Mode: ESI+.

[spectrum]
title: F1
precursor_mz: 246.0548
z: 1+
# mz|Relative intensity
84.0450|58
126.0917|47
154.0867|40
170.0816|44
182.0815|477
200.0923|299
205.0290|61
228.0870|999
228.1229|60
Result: Not annotated. RT 2.4 min.

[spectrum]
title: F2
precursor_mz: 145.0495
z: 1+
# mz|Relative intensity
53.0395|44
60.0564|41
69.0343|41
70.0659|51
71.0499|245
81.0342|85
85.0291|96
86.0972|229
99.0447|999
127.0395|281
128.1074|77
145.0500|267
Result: Assigned ions: 127.0395 C6H7O3+, 99.0447 C5H7O2+, 85.0291 C4H5O2+, 71.0499 C4H7O+. The ion is best explained as C6H9O4+. RT 2.4 min.

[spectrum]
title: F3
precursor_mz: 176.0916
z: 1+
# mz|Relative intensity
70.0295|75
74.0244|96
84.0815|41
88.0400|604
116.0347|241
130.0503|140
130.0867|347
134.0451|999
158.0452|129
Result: C7H14NO4+; most likely C7H13NO4 as [M+H]+. No structure assigned. Likely class: Carboxylic acids and derivatives. Estimated probability 1.00. RT 2.4 min.
Structure candidates for C7H13NO4 [M+H]+, most likely first: 2-(propan-2-ylamino)butanedioic acid, CC(C)NC(CC(=O)O)C(=O)O: 0.18; other: 0.82

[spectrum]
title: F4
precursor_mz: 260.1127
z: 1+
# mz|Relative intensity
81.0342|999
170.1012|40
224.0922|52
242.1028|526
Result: Composition C11H18NO6+; not identified further. Likely class: Organooxygen compounds. Estimated probability 1.00. RT 2.4 min.

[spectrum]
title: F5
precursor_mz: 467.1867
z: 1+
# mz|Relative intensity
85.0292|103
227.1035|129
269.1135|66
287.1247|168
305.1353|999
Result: Composition C18H31N2O12+; not identified further. Estimated probability 1.00. RT 2.5 min.

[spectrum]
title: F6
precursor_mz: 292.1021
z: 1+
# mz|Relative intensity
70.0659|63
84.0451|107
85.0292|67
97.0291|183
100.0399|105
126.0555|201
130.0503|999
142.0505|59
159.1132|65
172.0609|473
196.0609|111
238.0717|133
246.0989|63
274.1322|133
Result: Composition C11H18NO8+; not identified further. Estimated probability 0.96. RT 2.5 min.

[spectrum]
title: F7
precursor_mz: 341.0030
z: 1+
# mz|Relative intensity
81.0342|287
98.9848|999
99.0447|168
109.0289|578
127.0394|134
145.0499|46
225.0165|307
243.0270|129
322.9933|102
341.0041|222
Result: C6H15O12P2+; most likely C6H14O12P2 as [M+H]+. No structure assigned. Likely class: Organooxygen compounds. Estimated probability 0.98. RT 2.6 min.
Structure candidates for C6H14O12P2 [M+H]+, most likely first: 1,6-di-O-phosphono-fructose, O=C(COP(=O)(O)O)C(O)C(O)C(O)COP(=O)(O)O: 0.16; Fosfructose, O=P(O)(O)OCC1OC(O)(COP(=O)(O)O)C(O)C1O: 0.14; 1D-Myo-inositol 1,3-bisphosphate, O=P(O)(O)OC1C(O)C(O)C(O)C(OP(=O)(O)O)C1O: 0.09; Glucose-1,6-diphosphate, O=P(O)(O)OCC1OC(OP(=O)(O)O)C(O)C(O)C1O: 0.07; O=P(O)(O)OCC1OC(O)C(OP(=O)(O)O)C(O)C1O (in silico): 0.04; other: 0.50

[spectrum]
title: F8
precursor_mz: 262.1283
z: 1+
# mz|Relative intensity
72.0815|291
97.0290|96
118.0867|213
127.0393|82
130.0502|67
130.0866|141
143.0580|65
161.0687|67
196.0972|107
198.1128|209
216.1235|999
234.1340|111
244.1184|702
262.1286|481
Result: Assigned ions: 244.1184 C11H18NO5+, 216.1235 C10H18NO4+, 118.0867 C5H12NO2+, 72.0815 C4H10N+. Composition C11H20NO6+; not identified further. Likely class: Carboxylic acids and derivatives. Estimated probability 1.00. RT 2.6 min.

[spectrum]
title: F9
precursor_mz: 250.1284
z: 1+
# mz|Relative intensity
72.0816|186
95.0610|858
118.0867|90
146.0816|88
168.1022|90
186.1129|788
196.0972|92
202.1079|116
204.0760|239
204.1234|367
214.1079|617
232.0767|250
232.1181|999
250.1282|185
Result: Peaks explained: 232.1181 C10H18NO5+, 214.1079 C10H16NO4+, 186.1129 C9H16NO3+. C10H20NO6+; most likely C10H19NO6 as [M+H]+. No structure assigned. Likely class: Carboxylic acids and derivatives. Estimated probability 0.98. RT 2.6 min.

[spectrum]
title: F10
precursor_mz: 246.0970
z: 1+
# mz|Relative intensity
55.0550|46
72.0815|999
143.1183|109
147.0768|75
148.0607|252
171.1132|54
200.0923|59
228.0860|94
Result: C10H16NO6+; most likely C10H15NO6 as [M+H]+. No structure assigned. Likely class: Carboxylic acids and derivatives. Estimated probability 0.97. RT 2.6 min.

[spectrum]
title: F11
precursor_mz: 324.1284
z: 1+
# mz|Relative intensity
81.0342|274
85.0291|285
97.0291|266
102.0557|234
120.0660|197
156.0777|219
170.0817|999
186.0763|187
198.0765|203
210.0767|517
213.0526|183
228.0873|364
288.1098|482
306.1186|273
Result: C12H22NO9+; most likely C12H21NO9 as [M+H]+. No structure assigned. Estimated probability 0.95. RT 2.6 min.

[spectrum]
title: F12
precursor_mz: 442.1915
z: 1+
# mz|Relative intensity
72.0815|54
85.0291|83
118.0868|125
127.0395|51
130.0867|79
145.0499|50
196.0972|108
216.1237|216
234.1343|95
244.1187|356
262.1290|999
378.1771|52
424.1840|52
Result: Assigned ions: 262.1290 C11H20NO6+, 244.1187 C11H18NO5+, 216.1237 C10H18NO4+, 118.0868 C5H12NO2+. Composition C17H32NO12+; not identified further. Estimated probability 1.00. RT 2.7 min.

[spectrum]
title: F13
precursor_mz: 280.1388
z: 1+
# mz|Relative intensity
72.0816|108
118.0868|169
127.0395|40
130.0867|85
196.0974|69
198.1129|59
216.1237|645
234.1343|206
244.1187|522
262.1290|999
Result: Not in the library, but it fragments like a known compound (CC(C)CC(NC(C=O)C(O)C(O)C(O)CO)C(=O)O) offset by -14.0157 = -CH2. Ion C11H22NO7+, neutral C11H21NO7. Probably one CH2 fewer (demethylated form or lower homolog); the site is not known. The link is tentative. RT 2.7 min.

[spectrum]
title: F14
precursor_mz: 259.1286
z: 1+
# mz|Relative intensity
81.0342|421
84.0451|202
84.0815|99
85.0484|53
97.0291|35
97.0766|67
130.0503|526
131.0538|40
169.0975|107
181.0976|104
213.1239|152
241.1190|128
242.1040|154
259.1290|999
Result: Fragment formulas: 130.0503 C5H8NO3+, 84.0451 C4H6NO+, 81.0342 C5H5O+. C11H19N2O5+; most likely C11H18N2O5 as [M+H]+. No structure assigned. Likely class: Carboxylic acids and derivatives. Estimated probability 0.91. RT 2.7 min.

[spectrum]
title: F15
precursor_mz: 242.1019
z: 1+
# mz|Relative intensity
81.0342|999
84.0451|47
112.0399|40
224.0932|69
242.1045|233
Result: Composition C11H16NO5+; not identified further. Estimated probability 1.00. RT 2.7 min.

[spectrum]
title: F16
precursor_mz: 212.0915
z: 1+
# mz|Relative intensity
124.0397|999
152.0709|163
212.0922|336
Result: Composition C10H14NO4+; not identified further. Estimated probability 1.00. RT 2.7 min.

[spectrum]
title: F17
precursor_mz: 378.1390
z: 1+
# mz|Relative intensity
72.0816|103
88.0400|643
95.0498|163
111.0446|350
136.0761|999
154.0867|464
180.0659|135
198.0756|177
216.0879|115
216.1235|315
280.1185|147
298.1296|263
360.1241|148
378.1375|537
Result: Unassigned. RT 2.7 min.

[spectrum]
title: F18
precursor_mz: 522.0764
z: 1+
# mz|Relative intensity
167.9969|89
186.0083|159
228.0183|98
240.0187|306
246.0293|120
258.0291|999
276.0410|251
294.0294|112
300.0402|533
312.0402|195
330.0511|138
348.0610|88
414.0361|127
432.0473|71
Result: No annotation. RT 2.8 min.

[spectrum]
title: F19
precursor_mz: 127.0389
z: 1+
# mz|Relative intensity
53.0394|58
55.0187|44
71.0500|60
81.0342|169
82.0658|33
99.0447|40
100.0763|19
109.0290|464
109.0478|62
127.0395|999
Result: Composition C6H7O3+; not identified further. Estimated probability 1.00. RT 2.8 min.

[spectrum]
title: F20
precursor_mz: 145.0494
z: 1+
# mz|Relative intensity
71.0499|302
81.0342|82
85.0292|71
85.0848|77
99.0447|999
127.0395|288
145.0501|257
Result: Fragments: 99.0447 C5H7O2+, 71.0499 C4H7O+. Composition C6H9O4+; not identified further. Estimated probability 1.00. RT 2.8 min.

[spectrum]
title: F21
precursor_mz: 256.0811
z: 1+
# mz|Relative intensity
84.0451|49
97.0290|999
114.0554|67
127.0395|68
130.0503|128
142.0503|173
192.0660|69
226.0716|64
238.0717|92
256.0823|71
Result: Composition C11H14NO6+; not identified further. Likely class: Carboxylic acids and derivatives. Estimated probability 0.99. RT 2.8 min.

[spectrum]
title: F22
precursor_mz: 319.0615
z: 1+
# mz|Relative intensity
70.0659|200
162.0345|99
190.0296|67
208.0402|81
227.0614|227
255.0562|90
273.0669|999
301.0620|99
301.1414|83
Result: No annotation. RT 2.9 min.

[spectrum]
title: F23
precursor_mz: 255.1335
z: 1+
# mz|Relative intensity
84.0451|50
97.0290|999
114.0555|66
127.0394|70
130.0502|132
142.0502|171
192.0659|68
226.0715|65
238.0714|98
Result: Composition C12H19N2O4+; not identified further. Estimated probability 0.97. RT 2.9 min.

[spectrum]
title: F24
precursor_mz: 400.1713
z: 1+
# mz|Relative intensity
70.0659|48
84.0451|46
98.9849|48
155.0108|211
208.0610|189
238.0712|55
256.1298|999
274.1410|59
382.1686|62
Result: Not annotated. RT 2.9 min.

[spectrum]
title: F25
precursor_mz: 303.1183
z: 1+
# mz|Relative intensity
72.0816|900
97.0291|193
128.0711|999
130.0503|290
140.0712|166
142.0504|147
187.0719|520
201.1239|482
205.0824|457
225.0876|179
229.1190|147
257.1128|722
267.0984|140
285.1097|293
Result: C12H19N2O7+; most likely C12H18N2O7 as [M+H]+. No structure assigned. Estimated probability 0.94. RT 2.9 min.

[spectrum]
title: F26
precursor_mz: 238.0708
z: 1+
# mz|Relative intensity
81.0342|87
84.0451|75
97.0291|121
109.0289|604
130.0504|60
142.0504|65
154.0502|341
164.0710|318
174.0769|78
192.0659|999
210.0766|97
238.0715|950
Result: Main product ions: 210.0766 C10H12NO4+, 192.0659 C10H10NO3+, 164.0710 C9H10NO2+, 154.0502 C7H8NO3+, 109.0289 C6H5O2+, 97.0291 C5H5O2+. Composition C11H12NO5+; not identified further. Likely class: Carboxylic acids and derivatives. Estimated probability 1.00. RT 2.9 min.

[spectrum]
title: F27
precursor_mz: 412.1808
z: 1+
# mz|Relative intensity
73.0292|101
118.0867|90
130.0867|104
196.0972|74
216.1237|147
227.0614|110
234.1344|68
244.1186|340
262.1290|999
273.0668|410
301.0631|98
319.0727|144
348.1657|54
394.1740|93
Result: C16H30NO11+; most likely C16H29NO11 as [M+H]+. No structure assigned. Estimated probability 0.98. RT 2.9 min.

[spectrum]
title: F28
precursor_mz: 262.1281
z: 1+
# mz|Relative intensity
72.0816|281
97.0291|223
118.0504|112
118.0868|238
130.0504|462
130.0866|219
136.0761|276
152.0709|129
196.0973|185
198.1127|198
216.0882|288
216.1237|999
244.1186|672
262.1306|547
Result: Fragments: 244.1186 C11H18NO5+, 216.1237 C10H18NO4+, 216.0882 C9H14NO5+, 136.0761 C8H10NO+, 130.0504 C5H8NO3+, 72.0816 C4H10N+. Composition C11H20NO6+; not identified further. Likely class: Carboxylic acids and derivatives. Estimated probability 0.99. RT 3.0 min.
Structure candidates for C11H21NO7 [M+H-H2O]+, most likely first: N-(1-Deoxy-1-fructosyl)valine, CC(C)C(NCC1(O)OC(CO)C(O)C1O)C(=O)O: 0.08; CC(C)C(NCC(=O)C(O)C(O)C(O)CO)C(=O)O: 0.04; other: 0.88

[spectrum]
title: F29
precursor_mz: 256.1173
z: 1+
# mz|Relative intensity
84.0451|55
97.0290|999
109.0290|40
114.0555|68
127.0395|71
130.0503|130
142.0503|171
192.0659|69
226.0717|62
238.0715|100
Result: Composition C12H18NO5+; not identified further. Estimated probability 0.98. RT 3.0 min.

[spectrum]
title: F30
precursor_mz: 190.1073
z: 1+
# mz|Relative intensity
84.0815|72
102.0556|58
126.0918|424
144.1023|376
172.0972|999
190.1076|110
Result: Fragment formulas: 172.0972 C8H14NO3+, 144.1023 C7H14NO2+, 126.0918 C7H12NO+, 102.0556 C4H8NO2+, 84.0815 C5H10N+. Composition C8H16NO4+; not identified further. Likely class: Carboxylic acids and derivatives. Estimated probability 1.00. RT 3.0 min.

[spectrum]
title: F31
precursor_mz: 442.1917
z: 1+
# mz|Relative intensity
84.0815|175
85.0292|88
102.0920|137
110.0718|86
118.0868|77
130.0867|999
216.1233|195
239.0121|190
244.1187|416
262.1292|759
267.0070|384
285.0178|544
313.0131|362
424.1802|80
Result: C17H32NO12+; most likely C17H31NO12 as [M+H]+. No structure assigned. Estimated probability 0.98. RT 3.0 min.

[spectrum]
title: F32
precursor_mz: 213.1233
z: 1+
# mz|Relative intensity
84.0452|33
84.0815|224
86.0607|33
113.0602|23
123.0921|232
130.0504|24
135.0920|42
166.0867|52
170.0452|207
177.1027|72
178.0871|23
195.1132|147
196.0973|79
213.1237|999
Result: Main product ions: 196.0973 C10H14NO3+, 195.1132 C10H15N2O2+, 123.0921 C7H11N2+, 84.0815 C5H10N+. Composition C10H17N2O3+; not identified further. Estimated probability 0.98. RT 3.0 min.

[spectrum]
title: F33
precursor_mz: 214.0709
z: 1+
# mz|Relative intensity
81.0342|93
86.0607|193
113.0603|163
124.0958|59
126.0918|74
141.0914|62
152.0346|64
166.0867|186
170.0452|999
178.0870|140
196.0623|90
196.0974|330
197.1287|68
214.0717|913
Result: Composition C9H12NO5+; not identified further. Estimated probability 0.99. RT 3.1 min.

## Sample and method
Source given for the study: cereal vinegar sediment (food)
Mass spectrometer: Q Exactive HF-X
This injection: method: positive mode, HSS T3, Q Exactive HF-X; extract: 80% methanol; material: cereal vinegar sediment
Project: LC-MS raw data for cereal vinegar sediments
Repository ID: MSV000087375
